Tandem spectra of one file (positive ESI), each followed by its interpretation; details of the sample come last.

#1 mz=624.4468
165.090 / 42 [C10H13O2+]; 184.073 / 6; 431.389 / 100 [C29H51O2+ (loss of C6H11NO6)]; 552.403 / 18 [C35H54NO4+ (loss of H8O4)]; 607.421 / 14 [C35H59O8+ (loss of NH3)]; 624.447 / 55 [precursor]
ID: Ion C35H62NO8+, likely [M+NH4]+ of C35H58O8; structure open. Class: Prenol lipids. (p = 0.99). Retention 3.2 min.
Possible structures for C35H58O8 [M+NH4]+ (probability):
  Cc1c(C)c2c(c(C)c1OC1OC(C(=O)O)C(O)C(O)C1O)CCC(C)(CCCC(C)CCCC(C)CCCC(C)C)O2 (in silico) (0.23)
  something else (0.77)

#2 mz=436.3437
57.071 / 5 [C4H9+]; 71.088 / 9; 113.134 / 4; 149.023 / 100 [C8H5O3+]; 167.032 / 18; 250.971 / 5; 261.150 / 7; 279.161 / 16 [C16H23O4+ (loss of C10H23N)]; 361.358 / 6; 391.284 / 53 [C24H39O4+ (loss of C2H7N)]; 436.343 / 62 [precursor]
ID: Ion C26H46NO4+, likely [M+NH4]+ of C26H42O4; structure open. Class: Benzene and substituted derivatives. (p = 0.94). Retention 3.4 min.

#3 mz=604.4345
104.108 / 2 [C5H14NO+]; 125.001 / 1; 184.072 / 17 [C5H15NO4P+]; 251.009 / 1; 258.106 / 1; 298.313 / 1; 383.316 / 2 [C23H43O4+]; 383.334 / 4; 422.006 / 1; 423.343 / 22; 586.423 / 5 [C32H61NO6P+ (loss of H2O)]; 604.434 / 100 [precursor]
ID: LPC 24:2, C32H62NO7P, [M+H]+; lysophosphatidylcholine by its class-specific fragments. The chain is known only by its carbons and double bonds. Retention 3.7 min.

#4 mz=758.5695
184.072 / 36 [C5H15NO4P+]; 423.342 / 3; 586.433 / 6; 604.430 / 63 [C32H63NO7P+ (loss of C10H18O)]; 758.568 / 100 [precursor]
ID: Lipid: PC 34:2 (C42H80NO8P, [M+H]+). Sum composition; the individual chains are not resolved. Retention 3.7 min.

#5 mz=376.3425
57.071 / 5; 71.087 / 3; 95.085 / 4; 267.268 / 26 [C18H35O+ (loss of C3H11NO3)]; 285.279 / 6 [C18H37O2+ (loss of C3H9NO2)]; 341.305 / 100 [C21H41O3+ (loss of H2O + NH3)]; 342.096 / 4; 359.206 / 3; 359.315 / 53 [C21H43O4+ (loss of NH3)]; 376.342 / 8 [precursor]
ID: Ion C21H46NO4+, likely [M+NH4]+ of C21H42O4; structure open. Class: Glycerolipids. (p = 0.99). Retention 3.7 min.

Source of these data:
Organism: Mus musculus
Study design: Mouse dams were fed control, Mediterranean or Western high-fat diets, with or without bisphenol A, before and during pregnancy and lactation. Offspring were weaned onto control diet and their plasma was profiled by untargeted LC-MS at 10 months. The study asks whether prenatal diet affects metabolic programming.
Material: plasma
Treatment: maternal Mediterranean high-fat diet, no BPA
Time: 10 months
Data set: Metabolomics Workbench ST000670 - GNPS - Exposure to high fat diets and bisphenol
